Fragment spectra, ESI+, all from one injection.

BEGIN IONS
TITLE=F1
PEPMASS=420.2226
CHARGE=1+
55.0549 56 C4H7+
69.0341 53 C4H5O+
69.0704 61 C5H9+
79.0548 153 C6H7+
81.0703 57 C6H9+
87.0080 71 C3H3O3+
91.0546 226 C7H7+
93.0702 139 C7H9+
95.0859 73 C7H11+
97.0650 57 C6H9O+
105.0701 190 C8H9+
107.0858 999 C8H11+
109.0648 64 C7H9O+
117.0697 70 C9H9+
119.0857 233 C9H11+
121.1011 212 C9H13+
123.0805 54 C8H11O+
129.0699 60 C10H9+
131.0856 96 C10H11+
133.1009 56 C10H13+
135.1168 687 C10H15+
137.1323 68 C10H17+
139.0387 113 C7H7O3+
144.0931 70
145.1012 488 C11H13+
149.1325 53 C11H17+
159.1168 345 C12H15+
163.0750 53 C10H11O2+
163.1116 925 C11H15O+
175.0756 51 C11H11O2+
176.0829 70
177.1272 428 C12H17O+
190.0979 57
205.1222 861 C13H17O2+
223.1326 389 C13H19O3+
259.0947 88
END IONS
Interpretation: C19H34NO9+; most likely C19H30O9 as [M+NH4]+. No structure assigned. CE 27.5.

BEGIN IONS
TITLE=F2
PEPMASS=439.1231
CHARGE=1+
69.0340 31
89.0389 79 C7H5+
97.0287 31
107.0495 32
117.0336 108 C8H5O+
119.0492 42 C8H7O+
135.0439 286 C8H7O2+
145.0283 167 C9H5O2+
147.0439 150 C9H7O2+
163.0387 999 C9H7O3+
END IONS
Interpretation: C20H23O11+; most likely C20H22O11 as [M+H]+. No structure assigned. CE 27.5.
Ranked candidates for C20H22O11 [M+H]+: O=C(C=Cc1ccc(O)c(O)c1)OCC1OC(OCC2=CCOC2=O)C(O)C(O)C1O (in silico): 0.12; something else: 0.88

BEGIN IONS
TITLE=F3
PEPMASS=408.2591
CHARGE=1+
55.0550 101 C4H7+
67.0549 143 C5H7+
69.0341 88 C4H5O+
69.0706 331 C5H9+
71.0497 133 C4H7O+
79.0548 109 C6H7+
81.0704 289 C6H9+
83.0861 177 C6H11+
85.0290 220 C4H5O2+
85.0653 60 C5H9O+
91.0547 137 C7H7+
93.0702 266 C7H9+
95.0495 59 C6H7O+
95.0859 471 C7H11+
97.0287 55 C5H5O2+
97.0651 297 C6H9O+
99.0442 112 C5H7O2+
105.0702 201 C8H9+
107.0859 340 C8H11+
109.0651 257 C7H9O+
109.1015 587 C8H13+
111.0807 67 C7H11O+
111.1171 56 C8H15+
115.0756 132 C6H11O2+
119.0857 369 C9H11+
121.1013 158 C9H13+
123.0806 142 C8H11O+
123.1169 191 C9H15+
133.1011 770 C10H13+
135.1167 589 C10H15+
137.0961 107 C9H13O+
147.1168 104 C11H15+
149.1326 264 C11H17+
175.1480 830 C13H19+
193.1587 813 C13H21O+
211.1692 999 C13H23O2+
END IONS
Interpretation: C19H38NO8+; most likely C19H34O8 as [M+NH4]+. No structure assigned. CE 27.5.

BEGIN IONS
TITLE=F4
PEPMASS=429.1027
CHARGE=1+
69.0342 40 C4H5O+
81.0340 109 C5H5O+
85.0289 36
93.0338 22
97.0287 49 C5H5O2+
109.0286 49 C6H5O2+
111.0443 73 C6H7O2+
127.0390 46 C6H7O3+
137.0233 999 C7H5O3+
155.0338 79 C7H7O4+
281.0654 84 C13H13O7+
299.0760 35
END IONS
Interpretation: The ion is C18H21O12+. CE 27.5.

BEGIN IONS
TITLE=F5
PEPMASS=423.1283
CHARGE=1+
69.0342 584 C4H5O+
81.0340 51 C5H5O+
81.0703 20
83.0495 20
85.0288 32
89.0390 59 C7H5+
93.0701 27
95.0859 25
97.0287 45 C5H5O2+
99.0443 72 C5H7O2+
105.0702 69 C8H9+
107.0495 22
107.0858 30
109.1015 24
117.0336 97 C8H5O+
119.0856 98 C9H11+
121.1011 33
135.0440 234 C8H7O2+
145.0283 151 C9H5O2+
161.1323 150 C12H17+
162.1358 51
163.0388 999 C9H7O3+
179.1426 48 C12H19O+
207.1375 22
225.1485 66
226.1521 28
325.0919 45 C15H17O8+ (C5H6O2 lost)
END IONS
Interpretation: The ion is C20H23O10+. CE 27.5.

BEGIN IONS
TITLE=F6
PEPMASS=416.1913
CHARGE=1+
91.0546 82 C7H7+
105.0701 181 C8H9+
131.0854 31
133.1011 999 C10H13+
END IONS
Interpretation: C19H30NO9+; most likely C19H26O9 as [M+NH4]+. No structure assigned. CE 27.5.
Ranked candidates for C19H26O9 [M+NH4]+: CC(C)c1ccc(COC2OC(COC(=O)CC(=O)O)C(O)C(O)C2O)cc1 (in silico): 0.16; something else: 0.84

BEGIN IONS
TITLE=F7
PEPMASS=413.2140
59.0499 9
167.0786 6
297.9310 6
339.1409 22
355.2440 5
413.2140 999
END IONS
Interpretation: Not annotated. CE 27.5.

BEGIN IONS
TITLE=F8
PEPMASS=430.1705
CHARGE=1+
53.0395 115 C4H5+
55.0186 83 C3H3O+
57.0342 79 C3H5O+
61.0290 78 C2H5O2+
68.9978 30
69.0341 384 C4H5O+
70.0660 24
71.0497 67 C4H7O+
73.0288 109 C3H5O2+
81.0340 362 C5H5O+
85.0289 999 C4H5O2+
86.0970 26
87.0081 495 C3H3O3+
97.0287 376 C5H5O2+
99.0444 173 C5H7O2+
105.0185 300 C3H5O4+
107.0494 486
109.0287 282 C6H5O2+
119.0854 37
127.0390 496 C6H7O3+
131.0489 134
145.0496 170 C6H9O4+
147.0439 26 C9H7O2+
147.0800 66 C10H11O+
149.0595 211 C9H9O2+
159.0289 164 C6H7O5+
163.0388 187
164.0419 36
173.0597 88
189.0909 104 C12H13O2+
207.1019 32
215.0707 30
231.0497 85 C9H11O7+
231.1011 63
249.0602 27
273.1121 28
END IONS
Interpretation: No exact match. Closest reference: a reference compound, Cc1cc(OC2OC(COC(=O)CC(=O)O)C(O)C(O)C2O)c(C(C)C)cc1O ([M+NH4]+ 432.1864), shifted by -2.0157 (-H2). Formula C19H24O10, [M+NH4]+. The link is tentative. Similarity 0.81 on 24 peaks. CE 27.5.

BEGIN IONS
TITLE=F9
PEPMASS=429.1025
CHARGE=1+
81.0340 29
127.0388 27
137.0233 999 C7H5O3+
155.0338 21
299.0757 24
END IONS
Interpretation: The ion is C18H21O12+. CE 27.5.

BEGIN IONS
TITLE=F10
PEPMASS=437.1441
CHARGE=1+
67.0550 90 C5H7+
69.0340 120 C4H5O+
69.0704 64 C5H9+
79.0546 83 C6H7+
81.0340 83 C5H5O+
85.0290 105 C4H5O2+
91.0547 92 C7H7+
95.0495 142 C6H7O+
97.0284 98 C5H5O2+
97.0652 249 C6H9O+
107.0859 82 C8H11+
115.0543 67 C9H7+
123.0439 59 C7H7O2+
128.0620 63
129.0698 67 C10H9+
131.0850 104 C10H11+
135.0441 111 C8H7O2+
141.0696 259 C11H9+
160.0515 314 C10H8O2+•
161.0594 809 C10H9O2+
163.0388 692 C9H7O3+
167.0850 109 C13H11+
169.0645 126 C12H9O+
173.0585 85
175.0753 83 C11H11O2+
184.0518 74
185.0957 70 C13H13O+
187.0751 83 C12H11O2+
189.0906 724 C12H13O2+
195.0806 84 C14H11O+
213.0905 147 C14H13O2+
215.0697 999 C13H11O3+
217.0857 132 C13H13O3+
231.1013 73 C14H15O3+
241.0855 126 C15H13O3+
259.0961 406 C15H15O4+
END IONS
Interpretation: The ion is C21H25O10+. CE 27.5.

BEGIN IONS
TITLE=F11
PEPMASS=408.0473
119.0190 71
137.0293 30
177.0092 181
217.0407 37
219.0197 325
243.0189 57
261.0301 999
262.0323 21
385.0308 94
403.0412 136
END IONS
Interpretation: Not annotated. CE 27.5.

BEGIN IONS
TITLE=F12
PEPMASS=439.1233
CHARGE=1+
69.0342 157 C4H5O+
79.0547 26
81.0341 74 C5H5O+
85.0288 37
89.0390 65 C7H5+
97.0287 198 C5H5O2+
99.0443 22
107.0493 45 C7H7O+
109.0285 49 C6H5O2+
117.0337 93 C8H5O+
127.0391 24
135.0440 257 C8H7O2+
145.0285 176 C9H5O2+
163.0388 999 C9H7O3+
181.0490 20
439.1212 74 C20H23O11+ precursor
END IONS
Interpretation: C20H23O11+; most likely C20H22O11 as [M+H]+. No structure assigned. CE 27.5.
Ranked candidates for C20H22O11 [M+H]+: O=C(C=Cc1ccc(O)c(O)c1)OCC1OC(OCC2=CCOC2=O)C(O)C(O)C1O (in silico): 0.14; something else: 0.86

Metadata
Study organism: Alsophila spinulosa
Acquired on: Q Exactive
Project: Reference metabolome of Alsophila spinulosa, several tissues, redundant spectra removed
